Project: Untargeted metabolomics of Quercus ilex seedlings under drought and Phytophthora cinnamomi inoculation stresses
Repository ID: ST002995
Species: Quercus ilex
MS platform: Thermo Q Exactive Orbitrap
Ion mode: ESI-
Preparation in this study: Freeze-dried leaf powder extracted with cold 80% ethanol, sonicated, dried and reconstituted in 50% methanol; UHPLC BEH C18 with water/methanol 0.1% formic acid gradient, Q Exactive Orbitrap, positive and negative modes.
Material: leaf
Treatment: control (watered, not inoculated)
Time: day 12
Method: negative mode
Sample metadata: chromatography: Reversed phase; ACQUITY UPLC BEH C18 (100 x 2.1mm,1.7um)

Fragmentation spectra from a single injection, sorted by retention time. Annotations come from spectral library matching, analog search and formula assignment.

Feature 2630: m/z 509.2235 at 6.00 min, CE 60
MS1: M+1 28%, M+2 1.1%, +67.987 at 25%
183.103 | 1.00 C10H15O3-
59.014 | 0.36 C2H3O2-
121.102 | 0.25 C9H13-
297.119 | 0.25 C11H21O9-
71.014 | 0.23 C3H3O2-
89.025 | 0.13 C3H5O3-
135.067 | 0.10 C5H11O4-
101.024 | 0.10 C4H5O3-
85.030 | 0.10 C4H5O2-
113.024 | 0.07 C5H5O3-
73.030 | 0.06 C3H5O2-
161.046 | 0.06 C6H9O5-
179.056 | 0.05 C6H11O6-
165.092 | 0.05 C10H13O2-
119.035 | 0.04 C4H7O4-
225.113 | 0.04
139.113 | 0.04
197.118 | 0.03
331.177 | 0.02
509.226 | 0.02 precursor
279.109 | 0.02
Identity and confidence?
Composition C22H37O13-; not identified further. (p = 1.00)

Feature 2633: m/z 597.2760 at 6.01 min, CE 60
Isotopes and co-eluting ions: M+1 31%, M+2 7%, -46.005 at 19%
59.014 | 1.00 C2H3O2-
227.129 | 0.47 C12H19O4-
71.014 | 0.26 C3H3O2-
597.278 | 0.24 precursor
327.130 | 0.23 C12H23O10-
73.030 | 0.20 C3H5O2-
101.024 | 0.16 C4H5O3-
165.077 | 0.15 C6H13O5-
89.024 | 0.13 C3H5O3-
309.119 | 0.13 C12H21O9-
579.266 | 0.12 C26H43O14- (H2O lost)
85.030 | 0.10 C4H5O2-
225.150 | 0.08 C13H21O3-
113.025 | 0.07 C5H5O3-
119.035 | 0.06 C4H7O4-
69.035 | 0.05 C4H5O-
147.067 | 0.05 C6H11O4-
189.077 | 0.05 C8H13O5-
209.119 | 0.05 C12H17O3-
83.014 | 0.04 C4H3O2-
97.029 | 0.04
435.037 | 0.04
125.025 | 0.04
287.151 | 0.03
179.056 | 0.03
255.029 | 0.03
269.140 | 0.03
107.014 | 0.03
What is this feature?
Composition C26H45O15-; not identified further. (p = 1.00)

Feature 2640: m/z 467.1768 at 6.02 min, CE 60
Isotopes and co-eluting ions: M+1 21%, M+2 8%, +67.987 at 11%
85.066 | 1.00 C5H9O-
59.014 | 0.72 C2H3O2-
73.030 | 0.48 C3H5O2-
83.014 | 0.39 C4H3O2-
101.024 | 0.29 C4H5O3-
71.014 | 0.26 C3H3O2-
115.040 | 0.19 C5H7O3-
113.025 | 0.18 C5H5O3-
113.061 | 0.15 C6H9O2-
189.077 | 0.09 C8H13O5-
129.056 | 0.08 C6H9O3-
89.024 | 0.07 C3H5O3-
337.116 | 0.06
139.040 | 0.06 C7H7O3-
467.177 | 0.06 precursor
371.230 | 0.04
133.052 | 0.04
131.035 | 0.04
92.090 | 0.03
Which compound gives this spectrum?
Composition C19H31O13-; not identified further. (p = 0.98)

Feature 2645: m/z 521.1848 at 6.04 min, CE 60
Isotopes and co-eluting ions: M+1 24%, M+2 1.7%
68.996 | 1.00 CH2NaO2-
112.986 | 0.48 C2H2NaO4-
135.046 | 0.02
Which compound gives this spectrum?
Composition C20H34NaO14-; not identified further. Another ion of the same compound would help confirm this. (p = 0.91)

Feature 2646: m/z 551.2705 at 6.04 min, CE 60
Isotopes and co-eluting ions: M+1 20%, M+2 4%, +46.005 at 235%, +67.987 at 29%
373.224 | 1.00 C19H33O7- (C6H10O6 lost)
505.268 | 0.99
71.014 | 0.98 C3H3O2-
101.024 | 0.95 C4H5O3-
59.014 | 0.85 C2H3O2-
85.030 | 0.62 C4H5O2-
73.030 | 0.61 C3H5O2-
161.046 | 0.56 C6H9O5-
68.996 | 0.50
78.959 | 0.40
89.024 | 0.35 C3H5O3-
112.986 | 0.33
96.969 | 0.33
113.025 | 0.32 C5H5O3-
100.934 | 0.32
116.929 | 0.26
83.014 | 0.18 C4H3O2-
125.024 | 0.17 C6H5O3-
99.009 | 0.16 C4H3O3-
337.361 | 0.15
183.103 | 0.15 C10H15O3-
99.926 | 0.14
95.132 | 0.13
55.019 | 0.13 C3H3O-
87.009 | 0.10 C3H3O3-
What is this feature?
Composition C25H43O13-; not identified further. (p = 1.00)

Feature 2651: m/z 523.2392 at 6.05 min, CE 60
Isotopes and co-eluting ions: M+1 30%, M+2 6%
183.103 | 1.00 C10H15O3-
59.014 | 0.95 C2H3O2-
523.240 | 0.44 precursor
139.113 | 0.39 C9H15O-
225.113 | 0.27 C12H17O4-
71.014 | 0.23 C3H3O2-
68.996 | 0.18
243.124 | 0.12 C12H19O5-
85.030 | 0.12 C4H5O2-
505.231 | 0.12
101.024 | 0.11 C4H5O3-
73.030 | 0.11 C3H5O2-
181.123 | 0.11 C11H17O2-
135.066 | 0.10 C5H11O4-
89.025 | 0.08 C3H5O3-
112.986 | 0.08
57.035 | 0.06 C3H5O-
78.959 | 0.06
297.120 | 0.04 C11H21O9-
197.119 | 0.04
113.025 | 0.03
99.045 | 0.03
279.109 | 0.03
119.035 | 0.02
444.479 | 0.02
463.217 | 0.02
155.108 | 0.02
169.124 | 0.02
Annotation?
Composition C23H39O13-; not identified further. (p = 0.97)

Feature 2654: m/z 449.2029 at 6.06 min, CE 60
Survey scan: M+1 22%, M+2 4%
59.014 | 1.00 C2H3O2-
287.150 | 0.97 C14H23O6- (C6H10O5 lost)
227.129 | 0.41 C12H19O4-
269.140 | 0.16 C14H21O5- (C6H12O6 lost)
225.150 | 0.11 C13H21O3-
73.030 | 0.09 C3H5O2-
207.139 | 0.06 C13H19O2-
329.161 | 0.06 C16H25O7- (C4H8O4 lost)
83.014 | 0.05 C4H3O2-
209.119 | 0.04 C12H17O3-
71.014 | 0.04
101.024 | 0.03
293.141 | 0.03
311.151 | 0.03
389.183 | 0.02
251.129 | 0.02
99.045 | 0.02
What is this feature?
C20H33O11-; most likely C20H34O11 as [M-H]-. No structure assigned. (p = 0.98)

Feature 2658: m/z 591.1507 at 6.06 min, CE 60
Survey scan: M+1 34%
289.072 | 1.00 C15H13O6-
109.030 | 0.74 C6H5O2-
137.025 | 0.49 C7H5O3-
301.072 | 0.48 C16H13O6-
123.045 | 0.44 C7H7O2-
149.025 | 0.37 C8H5O3-
215.071 | 0.34 C13H11O3-
265.106 | 0.32
151.040 | 0.23 C8H7O3-
245.082 | 0.21 C14H13O4-
125.024 | 0.20 C6H5O3-
83.014 | 0.20 C4H3O2-
139.040 | 0.14 C7H7O3-
205.084 | 0.14
523.244 | 0.14
203.072 | 0.13 C12H11O3-
59.014 | 0.12 C2H3O2-
81.035 | 0.11 C5H5O-
121.030 | 0.11 C7H5O2-
97.029 | 0.11 C5H5O2-
183.103 | 0.11 C10H15O3-
68.996 | 0.09
191.035 | 0.09 C10H7O4-
69.035 | 0.08 C4H5O-
93.035 | 0.08 C6H5O-
108.022 | 0.08
179.036 | 0.08 C9H7O4-
122.037 | 0.07
Best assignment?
Composition C31H27O12-; not identified further. (p = 1.00)

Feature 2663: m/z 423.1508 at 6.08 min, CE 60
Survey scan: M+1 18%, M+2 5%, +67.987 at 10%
89.025 | 1.00 C3H5O3-
59.014 | 0.71 C2H3O2-
251.077 | 0.45 C9H15O8- (C8H12O4 lost)
293.088 | 0.40 C11H17O9- (C6H10O3 lost)
71.014 | 0.35 C3H3O2-
73.030 | 0.32 C3H5O2-
85.066 | 0.18 C5H9O-
101.024 | 0.15 C4H5O3-
233.067 | 0.13 C9H13O7- (C8H14O5 lost)
85.030 | 0.10 C4H5O2-
83.014 | 0.07 C4H3O2-
113.061 | 0.07 C6H9O2-
113.025 | 0.06 C5H5O3-
115.040 | 0.04 C5H7O3-
131.035 | 0.04 C5H7O4-
143.035 | 0.04 C6H7O4-
68.996 | 0.04
87.009 | 0.03
119.035 | 0.03
139.040 | 0.02
Which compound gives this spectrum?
Composition C17H27O12-; not identified further. (p = 0.99)

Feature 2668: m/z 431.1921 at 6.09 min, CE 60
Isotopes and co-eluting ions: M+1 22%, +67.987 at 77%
59.014 | 1.00 C2H3O2-
68.996 | 0.50
71.014 | 0.37 C3H3O2-
269.045 | 0.35
113.025 | 0.27 C5H5O3-
112.986 | 0.27
101.024 | 0.24 C4H5O3-
165.092 | 0.15 C10H13O2-
181.125 | 0.14
85.029 | 0.14 C4H5O2-
89.024 | 0.13 C3H5O3-
78.959 | 0.12
56.963 | 0.11
67.957 | 0.11
What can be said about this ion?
Composition C20H31O10-; not identified further. (p = 0.99)

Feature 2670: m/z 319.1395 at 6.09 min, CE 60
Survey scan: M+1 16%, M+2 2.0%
59.014 | 1.00 C2H3O2-
157.087 | 0.83 C8H13O3- (C6H10O5 lost)
319.140 | 0.47 precursor
71.014 | 0.41 C3H3O2-
111.082 | 0.36 C7H11O-
101.024 | 0.17 C4H5O3-
89.024 | 0.16 C3H5O3-
113.025 | 0.11 C5H5O3-
139.077 | 0.09 C8H11O2- (C6H12O6 lost)
119.035 | 0.09 C4H7O4-
85.029 | 0.08 C4H5O2-
95.014 | 0.05 C5H3O2-
186.147 | 0.04
199.097 | 0.04
153.092 | 0.03
55.019 | 0.03
101.019 | 0.03
83.014 | 0.02
57.899 | 0.02
Identity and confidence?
C14H23O8-; most likely C14H24O8 as [M-H]-. No structure assigned. (p = 0.98).
Ranked candidates for C14H24O8 [M-H]-: O=C(O)C(OC1OC(CO)C(O)C(O)C1O)C1CCCCC1 (in silico) 9%; C=CCCCCC(OC1OC(CO)C(O)C(O)C1O)C(=O)O (in silico) 3%; other 88%

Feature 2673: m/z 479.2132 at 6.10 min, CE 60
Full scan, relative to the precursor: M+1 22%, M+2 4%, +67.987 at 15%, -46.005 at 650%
59.014 | 1.00 C2H3O2-
287.150 | 0.99 C14H23O6- (C7H12O6 lost)
227.129 | 0.32 C12H19O4-
183.102 | 0.19 C10H15O3-
267.109 | 0.18 C10H19O8-
101.024 | 0.15 C4H5O3-
269.140 | 0.13 C14H21O5-
73.030 | 0.12 C3H5O2-
225.150 | 0.10 C13H21O3-
71.014 | 0.10 C3H3O2-
329.161 | 0.08 C16H25O7- (C5H10O5 lost)
161.046 | 0.07 C6H9O5-
89.024 | 0.06 C3H5O3-
83.014 | 0.06 C4H3O2-
85.030 | 0.05 C4H5O2-
68.996 | 0.05
155.108 | 0.05 C9H15O2-
113.025 | 0.05 C5H5O3-
389.185 | 0.04
121.103 | 0.04
207.140 | 0.04
137.097 | 0.03
479.212 | 0.03 precursor
57.035 | 0.03
454.901 | 0.03
96.960 | 0.03
69.034 | 0.02
100.934 | 0.02
Which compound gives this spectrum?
Composition C21H35O12-; not identified further. (p = 1.00)

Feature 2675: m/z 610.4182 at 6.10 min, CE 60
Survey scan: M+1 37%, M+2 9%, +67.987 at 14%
564.414 | 1.00 C30H54N5O5- (CH2O2 lost)
225.161 | 0.11 C12H21N2O2-
129.103 | 0.09 C6H13N2O-
112.077 | 0.08 C6H10NO-
130.087 | 0.08 C6H12NO2-
546.402 | 0.04 C30H52N5O4- (CH2O2 + H2O lost)
224.177 | 0.04 C12H22N3O-
58.030 | 0.02
Best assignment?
Best ion formula, uncertain: C31H56N5O7-. (p = 0.80)

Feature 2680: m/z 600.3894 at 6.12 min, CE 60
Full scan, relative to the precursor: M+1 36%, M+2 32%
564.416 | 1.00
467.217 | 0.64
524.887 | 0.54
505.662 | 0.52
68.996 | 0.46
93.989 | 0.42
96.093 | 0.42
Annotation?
No confident match or formula.

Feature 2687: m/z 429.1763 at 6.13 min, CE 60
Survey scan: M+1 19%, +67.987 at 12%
59.014 | 1.00 C2H3O2-
223.134 | 0.55 C13H19O3-
78.959 | 0.21
187.113 | 0.19 C13H15O-
71.014 | 0.19 C3H3O2-
161.097 | 0.14 C11H13O-
96.970 | 0.11
107.050 | 0.11 C7H7O-
267.124 | 0.10 C14H19O5- (C6H10O5 lost)
89.024 | 0.09 C3H5O3-
120.058 | 0.08
189.092 | 0.07 C12H13O2-
113.025 | 0.06 C5H5O3-
101.024 | 0.05 C4H5O3-
87.009 | 0.05 C3H3O3-
161.134 | 0.05 C12H17-
119.035 | 0.04 C4H7O4-
57.034 | 0.04 C3H5O-
85.030 | 0.04 C4H5O2-
235.095 | 0.04
207.102 | 0.04
205.123 | 0.03
73.030 | 0.03
83.014 | 0.03
97.066 | 0.03
249.115 | 0.03
203.108 | 0.03
163.113 | 0.03
What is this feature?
C20H29O10-; most likely C20H30O10 as [M-H]-. No structure assigned. (p = 0.97)

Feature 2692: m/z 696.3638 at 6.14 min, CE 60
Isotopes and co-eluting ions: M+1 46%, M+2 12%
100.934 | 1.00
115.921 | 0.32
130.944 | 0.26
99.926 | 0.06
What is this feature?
Unknown.

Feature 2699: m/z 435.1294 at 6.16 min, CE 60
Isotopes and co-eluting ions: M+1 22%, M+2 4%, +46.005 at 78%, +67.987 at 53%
227.072 | 1.00 C14H11O3-
167.035 | 0.48 C8H7O4-
273.077 | 0.47 C15H13O5- (C6H10O5 lost)
123.045 | 0.37 C7H7O2-
81.035 | 0.30 C5H5O-
143.050 | 0.27 C10H7O-
185.061 | 0.20 C12H9O2-
119.050 | 0.17 C8H7O-
83.014 | 0.13 C4H3O2-
125.024 | 0.13 C6H5O3-
93.035 | 0.12 C6H5O-
65.003 | 0.06 C4HO-
179.035 | 0.05 C9H7O4-
183.082 | 0.05 C13H11O-
151.004 | 0.04
159.081 | 0.04 C11H11O-
117.035 | 0.04
57.035 | 0.04
157.066 | 0.03
107.014 | 0.03
59.014 | 0.03
189.056 | 0.03
182.074 | 0.02
181.066 | 0.02
115.055 | 0.02
What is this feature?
Composition C21H23O10-; not identified further. (p = 1.00)

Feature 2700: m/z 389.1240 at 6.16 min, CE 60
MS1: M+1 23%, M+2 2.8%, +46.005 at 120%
227.072 | 1.00 C14H11O3- (C6H10O5 lost)
143.050 | 0.37 C10H7O-
185.061 | 0.22 C12H9O2-
183.082 | 0.05 C13H11O-
117.035 | 0.04
159.082 | 0.04 C11H11O-
157.066 | 0.03 C11H9O-
182.074 | 0.03
115.055 | 0.03
119.050 | 0.03 C8H7O-
181.066 | 0.03 C13H9O-
141.071 | 0.02 C11H9-
Annotation?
Piceid, C20H22O8, [M-H]-, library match (level 2). SMILES OCC1OC(Oc2cc(O)cc(C=Cc3ccc(O)cc3)c2)C(O)C(O)C1O Stereochemistry is not determined.

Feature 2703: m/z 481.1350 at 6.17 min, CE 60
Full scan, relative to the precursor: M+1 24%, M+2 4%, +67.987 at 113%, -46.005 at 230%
273.077 | 1.00 C15H13O5-
167.035 | 0.65 C8H7O4-
123.045 | 0.48 C7H7O2-
81.035 | 0.32 C5H5O-
119.050 | 0.19 C8H7O-
125.024 | 0.17 C6H5O3-
83.014 | 0.15 C4H3O2-
93.035 | 0.13 C6H5O-
179.035 | 0.07 C9H7O4-
65.003 | 0.06 C4HO-
151.004 | 0.05
68.996 | 0.05
57.035 | 0.04 C3H5O-
107.014 | 0.04
189.056 | 0.03 C11H9O3-
149.024 | 0.03 C8H5O3-
59.014 | 0.02 C2H3O2-
112.986 | 0.02
135.045 | 0.02 C8H7O2-
Best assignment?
C21H24O10, seen as [M+HCOO]-. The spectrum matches Phloridzin, O=C(CCc1ccc(O)cc1)c1c(O)cc(O)cc1OC1OC(CO)C(O)C(O)C1O (MSI level 2). The spectrum does not separate it from Trilobatin (O=C(CCc1ccc(O)cc1)c1c(O)cc(OC2OC(CO)C(O)C(O)C2O)cc1O).

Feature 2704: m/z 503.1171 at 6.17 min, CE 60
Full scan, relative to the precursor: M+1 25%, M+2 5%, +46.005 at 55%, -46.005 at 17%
68.996 | 1.00 CH2NaO2-
112.986 | 0.43 C2H2NaO4-
227.072 | 0.03
273.077 | 0.03
What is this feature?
Composition C22H24NaO12-; not identified further. Another ion of the same compound would help confirm this. (p = 0.98)

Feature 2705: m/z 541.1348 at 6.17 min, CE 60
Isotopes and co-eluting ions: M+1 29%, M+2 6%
541.136 | 1.00 precursor
125.024 | 0.99 C6H5O3-
227.072 | 0.82 C14H11O3-
313.057 | 0.75 C13H13O9-
169.014 | 0.71 C7H5O5-
124.017 | 0.45 C6H4O3-•
107.014 | 0.44
143.050 | 0.26 C10H7O-
123.009 | 0.24
68.996 | 0.20
185.061 | 0.19 C12H9O2-
112.986 | 0.09
78.011 | 0.09
151.004 | 0.09
79.019 | 0.07 C5H3O-
69.035 | 0.06 C4H5O-
71.014 | 0.05 C3H3O2-
97.030 | 0.05 C5H5O2-
183.081 | 0.05 C13H11O-
95.014 | 0.05 C5H3O2-
81.034 | 0.05 C5H5O-
67.019 | 0.04 C4H3O-
141.019 | 0.04
117.035 | 0.04
157.066 | 0.03
159.082 | 0.03
85.029 | 0.03
59.014 | 0.03
Identity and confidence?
Composition C27H25O12-; not identified further. (p = 0.97)

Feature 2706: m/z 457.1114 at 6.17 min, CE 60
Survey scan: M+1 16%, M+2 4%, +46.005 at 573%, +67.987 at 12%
227.072 | 1.00 C14H11O3-
143.050 | 0.33 C10H7O-
185.061 | 0.23 C12H9O2-
249.054 | 0.23 C14H10NaO3-
225.056 | 0.08 C14H9O3-
159.082 | 0.04 C11H11O-
183.082 | 0.04 C13H11O-
182.074 | 0.04
181.066 | 0.04 C13H9O-
117.035 | 0.04
157.066 | 0.03
119.050 | 0.02
115.055 | 0.02
141.071 | 0.02
What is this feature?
[M-H+HCOONa]- of C20H22O8: Piceid, OCC1OC(Oc2cc(O)cc(C=Cc3ccc(O)cc3)c2)C(O)C(O)C1O, or an isomer much like it. Likely class: Stilbenes. Another ion of the same compound would help confirm this. (p = 0.93)
